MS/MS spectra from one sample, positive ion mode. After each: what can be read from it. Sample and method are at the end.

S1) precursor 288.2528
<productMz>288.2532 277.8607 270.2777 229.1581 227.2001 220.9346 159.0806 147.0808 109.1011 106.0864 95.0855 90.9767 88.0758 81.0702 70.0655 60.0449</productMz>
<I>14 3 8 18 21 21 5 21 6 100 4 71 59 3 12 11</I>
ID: Lauryl diethanolamide, CCCCCCCCCCCC(=O)N(CCO)CCO or a close isomer (C16H33NO3, [M+H]+). Class: Fatty Acyls. Eluted at 334 s.
Annotated peaks: 60.0449 = C2H6NO+; 70.0655 = C4H8N+; 88.0758 = C4H10NO+; 95.0855 = C7H11+; 106.0864 = C4H12NO2+; 109.1011 = C8H13+; 227.2001 = C14H27O2+ loss of C2H7NO; 288.2532 = C16H34NO3+ (precursor)
Candidates for C16H33NO3 [M+H]+, with the chance of each: Lauryl diethanolamide, CCCCCCCCCCCC(=O)N(CCO)CCO (0.93); other (0.07)

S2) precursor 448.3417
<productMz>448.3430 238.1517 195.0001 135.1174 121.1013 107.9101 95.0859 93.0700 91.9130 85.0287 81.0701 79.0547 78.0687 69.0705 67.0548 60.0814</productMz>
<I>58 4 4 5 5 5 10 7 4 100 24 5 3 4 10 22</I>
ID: CAR 20:4, C27H45NO4, [M+H]+ (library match). Eluted at 383 s.
Annotated peaks: 60.0814 = C3H10N+; 67.0548 = C5H7+; 69.0705 = C5H9+; 79.0547 = C6H7+; 81.0701 = C6H9+; 85.0287 = C4H5O2+; 93.0700 = C7H9+; 95.0859 = C7H11+; 135.1174 = C10H15+; 448.3430 = C27H46NO4+ (precursor)

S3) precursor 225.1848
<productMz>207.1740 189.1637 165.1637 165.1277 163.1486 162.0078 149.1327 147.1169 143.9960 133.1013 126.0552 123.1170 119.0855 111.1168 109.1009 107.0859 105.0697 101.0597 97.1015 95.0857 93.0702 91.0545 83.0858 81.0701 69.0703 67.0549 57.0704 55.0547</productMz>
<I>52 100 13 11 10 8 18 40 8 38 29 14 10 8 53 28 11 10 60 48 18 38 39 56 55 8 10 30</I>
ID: The ion is C14H25O2+. Eluted at 323 s.
Annotated peaks: 55.0547 = C4H7+; 57.0704 = C4H9+; 67.0549 = C5H7+; 69.0703 = C5H9+; 81.0701 = C6H9+; 83.0858 = C6H11+; 91.0545 = C7H7+; 93.0702 = C7H9+; 95.0857 = C7H11+; 97.1015 = C7H13+; 101.0597 = C5H9O2+; 105.0697 = C8H9+; 107.0859 = C8H11+; 109.1009 = C8H13+; 111.1168 = C8H15+; 119.0855 = C9H11+; 123.1170 = C9H15+; 147.1169 = C11H15+ loss of C3H10O2; 149.1327 = C11H17+ loss of C3H8O2; 163.1486 = C12H19+ loss of C2H6O2; 165.1277 = C11H17O+ loss of C3H8O; 165.1637 = C12H21+ loss of C2H4O2; 189.1637 = C14H21+ loss of 2 H2O; 207.1740 = C14H23O+ loss of H2O

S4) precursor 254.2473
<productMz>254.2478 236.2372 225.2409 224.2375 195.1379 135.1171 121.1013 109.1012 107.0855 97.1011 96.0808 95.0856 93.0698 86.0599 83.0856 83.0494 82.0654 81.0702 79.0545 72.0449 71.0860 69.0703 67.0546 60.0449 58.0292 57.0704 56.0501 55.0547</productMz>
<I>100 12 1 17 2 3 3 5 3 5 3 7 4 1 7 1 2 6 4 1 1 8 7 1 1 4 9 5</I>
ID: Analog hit: SPB 18:1;O2 | [M+H-H2O]+ | delta -28.0313 | -C2H4. That gives C16H32NO+. Treat the relationship as a lead only. Eluted at 314 s.
Annotated peaks: 55.0547 = C4H7+; 56.0501 = C3H6N+; 57.0704 = C4H9+; 58.0292 = C2H4NO+; 60.0449 = C2H6NO+; 67.0546 = C5H7+; 69.0703 = C5H9+; 71.0860 = C5H11+; 72.0449 = C3H6NO+; 79.0545 = C6H7+; 81.0702 = C6H9+; 82.0654 = C5H8N+; 83.0494 = C5H7O+; 83.0856 = C6H11+; 86.0599 = C4H8NO+; 93.0698 = C7H9+; 95.0856 = C7H11+; 96.0808 = C6H10N+; 97.1011 = C7H13+; 107.0855 = C8H11+; 109.1012 = C8H13+; 121.1013 = C9H13+; 224.2375 = C15H30N+ loss of CH2O; 236.2372 = C16H30N+ loss of H2O; 254.2478 = C16H32NO+ (precursor)

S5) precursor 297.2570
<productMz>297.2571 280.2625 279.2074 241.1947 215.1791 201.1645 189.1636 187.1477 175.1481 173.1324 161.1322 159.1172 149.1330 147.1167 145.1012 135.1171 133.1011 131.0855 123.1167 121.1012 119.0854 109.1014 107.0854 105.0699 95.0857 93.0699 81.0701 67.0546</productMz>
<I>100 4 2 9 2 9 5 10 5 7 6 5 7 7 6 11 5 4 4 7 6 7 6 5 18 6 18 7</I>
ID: The ion is C22H33+. Eluted at 308 s.
Annotated peaks: 67.0546 = C5H7+; 81.0701 = C6H9+; 93.0699 = C7H9+; 95.0857 = C7H11+; 105.0699 = C8H9+; 107.0854 = C8H11+; 109.1014 = C8H13+; 119.0854 = C9H11+; 121.1012 = C9H13+; 123.1167 = C9H15+; 131.0855 = C10H11+; 133.1011 = C10H13+; 135.1171 = C10H15+; 145.1012 = C11H13+; 147.1167 = C11H15+; 149.1330 = C11H17+; 159.1172 = C12H15+; 161.1322 = C12H17+; 173.1324 = C13H17+; 175.1481 = C13H19+; 187.1477 = C14H19+; 189.1636 = C14H21+; 201.1645 = C15H21+ loss of C7H12; 215.1791 = C16H23+ loss of C6H10; 241.1947 = C18H25+ loss of C4H8; 297.2571 = C22H33+ (precursor)

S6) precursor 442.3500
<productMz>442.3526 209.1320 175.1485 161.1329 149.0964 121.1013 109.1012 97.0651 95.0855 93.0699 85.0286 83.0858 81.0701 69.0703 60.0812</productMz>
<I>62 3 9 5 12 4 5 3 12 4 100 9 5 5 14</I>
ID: Fragments are those of a acylcarnitine. Mass fits CAR 18:1;O, C25H47NO5, as [M+H]+. Eluted at 319 s.
Annotated peaks: 60.0812 = C3H10N+; 69.0703 = C5H9+; 81.0701 = C6H9+; 83.0858 = C6H11+; 85.0286 = C4H5O2+; 95.0855 = C7H11+; 109.1012 = C8H13+; 121.1013 = C9H13+; 149.0964 = C10H13O+; 161.1329 = C12H17+; 175.1485 = C13H19+; 442.3526 = C25H48NO5+ (precursor)

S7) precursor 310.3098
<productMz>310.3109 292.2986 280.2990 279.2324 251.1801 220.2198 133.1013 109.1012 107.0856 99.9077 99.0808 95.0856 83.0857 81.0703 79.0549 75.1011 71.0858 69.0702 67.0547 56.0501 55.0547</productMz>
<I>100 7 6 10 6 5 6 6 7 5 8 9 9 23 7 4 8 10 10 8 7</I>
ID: The ion is C20H40NO+. Eluted at 389 s.
Annotated peaks: 55.0547 = C4H7+; 56.0501 = C3H6N+; 67.0547 = C5H7+; 69.0702 = C5H9+; 71.0858 = C5H11+; 79.0549 = C6H7+; 81.0703 = C6H9+; 83.0857 = C6H11+; 95.0856 = C7H11+; 99.0808 = C6H11O+; 107.0856 = C8H11+; 109.1012 = C8H13+; 133.1013 = C10H13+; 280.2990 = C19H38N+ loss of CH2O; 292.2986 = C20H38N+ loss of H2O; 310.3109 = C20H40NO+ (precursor)

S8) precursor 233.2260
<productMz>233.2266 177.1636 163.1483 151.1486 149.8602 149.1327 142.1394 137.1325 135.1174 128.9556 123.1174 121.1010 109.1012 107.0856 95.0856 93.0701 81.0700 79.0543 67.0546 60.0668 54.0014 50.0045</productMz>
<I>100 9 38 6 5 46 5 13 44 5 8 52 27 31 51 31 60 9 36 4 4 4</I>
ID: The ion is C17H29+. Eluted at 339 s.
Annotated peaks: 67.0546 = C5H7+; 79.0543 = C6H7+; 81.0700 = C6H9+; 93.0701 = C7H9+; 95.0856 = C7H11+; 107.0856 = C8H11+; 109.1012 = C8H13+; 121.1010 = C9H13+; 123.1174 = C9H15+; 135.1174 = C10H15+ loss of C7H14; 137.1325 = C10H17+ loss of C7H12; 149.1327 = C11H17+ loss of C6H12; 151.1486 = C11H19+ loss of C6H10; 163.1483 = C12H19+ loss of C5H10; 177.1636 = C13H21+ loss of C4H8; 233.2266 = C17H29+ (precursor)
Candidates for C17H30O [M+H-H2O]+, with the chance of each: heptadeca-7,9,12-trien-6-ol, CCCCC=CCC=CC=CC(O)CCCCC (0.08); C=CCCCCCC(O)C=CC=CCCCCC (in silico) (0.04); other (0.88)

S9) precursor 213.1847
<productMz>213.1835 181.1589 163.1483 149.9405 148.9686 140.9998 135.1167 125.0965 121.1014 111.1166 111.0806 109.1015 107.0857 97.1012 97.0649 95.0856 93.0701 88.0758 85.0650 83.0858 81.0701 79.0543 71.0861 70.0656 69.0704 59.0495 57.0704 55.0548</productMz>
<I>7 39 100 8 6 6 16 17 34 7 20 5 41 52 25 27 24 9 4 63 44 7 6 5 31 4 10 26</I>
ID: The ion is C13H25O2+. Eluted at 380 s.
Annotated peaks: 55.0548 = C4H7+; 57.0704 = C4H9+; 59.0495 = C3H7O+; 69.0704 = C5H9+; 71.0861 = C5H11+; 79.0543 = C6H7+; 81.0701 = C6H9+; 83.0858 = C6H11+; 85.0650 = C5H9O+; 93.0701 = C7H9+; 95.0856 = C7H11+; 97.0649 = C6H9O+; 97.1012 = C7H13+; 107.0857 = C8H11+; 109.1015 = C8H13+; 111.0806 = C7H11O+; 111.1166 = C8H15+; 125.0965 = C8H13O+ loss of C5H12O; 135.1167 = C10H15+ loss of C3H10O2; 163.1483 = C12H19+ loss of CH6O2; 181.1589 = C12H21O+ loss of CH4O; 213.1835 = C13H25O2+ (precursor)
Candidates for C13H26O3 [M+H-H2O]+, with the chance of each: methyl 5-hydroxydodecanoate, CCCCCCCC(O)CCCC(=O)OC (0.07); methyl 10-hydroxydodecanoate, CCC(O)CCCCCCCCC(=O)OC (0.05); methyl 4-hydroxydodecanoate, CCCCCCCCC(O)CCC(=O)OC (0.03); other (0.85)

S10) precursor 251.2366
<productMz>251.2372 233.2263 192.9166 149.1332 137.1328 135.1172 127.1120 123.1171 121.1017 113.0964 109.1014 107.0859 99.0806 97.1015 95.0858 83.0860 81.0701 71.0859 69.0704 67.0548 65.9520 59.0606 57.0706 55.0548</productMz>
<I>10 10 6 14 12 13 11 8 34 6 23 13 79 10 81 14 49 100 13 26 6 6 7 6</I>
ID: The ion is C17H31O+. Eluted at 339 s.
Annotated peaks: 55.0548 = C4H7+; 57.0706 = C4H9+; 67.0548 = C5H7+; 69.0704 = C5H9+; 71.0859 = C5H11+; 81.0701 = C6H9+; 83.0860 = C6H11+; 95.0858 = C7H11+; 97.1015 = C7H13+; 99.0806 = C6H11O+; 107.0859 = C8H11+; 109.1014 = C8H13+; 113.0964 = C7H13O+; 121.1017 = C9H13+; 123.1171 = C9H15+; 127.1120 = C8H15O+; 135.1172 = C10H15+; 137.1328 = C10H17+; 149.1332 = C11H17+; 233.2263 = C17H29+ loss of H2O; 251.2372 = C17H31O+ (precursor)

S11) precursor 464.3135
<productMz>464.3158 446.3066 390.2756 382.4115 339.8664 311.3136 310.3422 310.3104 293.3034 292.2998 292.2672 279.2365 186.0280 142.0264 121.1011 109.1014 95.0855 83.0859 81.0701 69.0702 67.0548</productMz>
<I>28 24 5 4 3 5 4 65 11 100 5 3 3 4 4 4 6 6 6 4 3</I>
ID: Ion C23H47NO6P+, likely [M+H]+ of C23H46NO6P; structure open. Eluted at 390 s.
Annotated peaks: 69.0702 = C5H9+; 81.0701 = C6H9+; 83.0859 = C6H11+; 95.0855 = C7H11+; 109.1014 = C8H13+; 292.2998 = C20H38N+; 310.3104 = C20H40NO+; 390.2756 = C20H41NO4P+ loss of C3H6O2; 464.3158 = C23H47NO6P+ (precursor)
Candidates for C23H46NO6P [M+H]+, with the chance of each: CCCCCC=CCC=CCCCCCCCCNCCOP(=O)(O)OCC(O)CO (in silico) (0.13); other (0.87)

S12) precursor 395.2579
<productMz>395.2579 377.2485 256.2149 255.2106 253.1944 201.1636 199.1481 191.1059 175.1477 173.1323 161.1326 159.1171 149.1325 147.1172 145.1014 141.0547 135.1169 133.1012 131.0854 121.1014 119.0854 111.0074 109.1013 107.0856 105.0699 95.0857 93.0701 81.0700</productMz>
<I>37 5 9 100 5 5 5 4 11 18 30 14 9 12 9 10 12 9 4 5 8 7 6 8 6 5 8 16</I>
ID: Precursor ion composition C26H35O3+; no structure assigned. Eluted at 290 s.
Annotated peaks: 81.0700 = C6H9+; 93.0701 = C7H9+; 95.0857 = C7H11+; 105.0699 = C8H9+; 107.0856 = C8H11+; 109.1013 = C8H13+; 111.0074 = C5H3O3+; 119.0854 = C9H11+; 121.1014 = C9H13+; 133.1012 = C10H13+; 135.1169 = C10H15+; 141.0547 = C7H9O3+; 145.1014 = C11H13+; 147.1172 = C11H15+; 149.1325 = C11H17+; 159.1171 = C12H15+; 161.1326 = C12H17+; 173.1323 = C13H17+; 175.1477 = C13H19+; 191.1059 = C12H15O2+; 199.1481 = C15H19+; 201.1636 = C15H21+; 253.1944 = C19H25+; 255.2106 = C19H27+; 377.2485 = C26H33O2+ loss of H2O; 395.2579 = C26H35O3+ (precursor)

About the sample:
Organism: Rattus norvegicus
MS platform: Q Exactive
Preparation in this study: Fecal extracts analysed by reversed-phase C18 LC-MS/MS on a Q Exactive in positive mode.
Treatment: control diet
Material: feces
Title: ONR Primary - Rat - fecal
Repository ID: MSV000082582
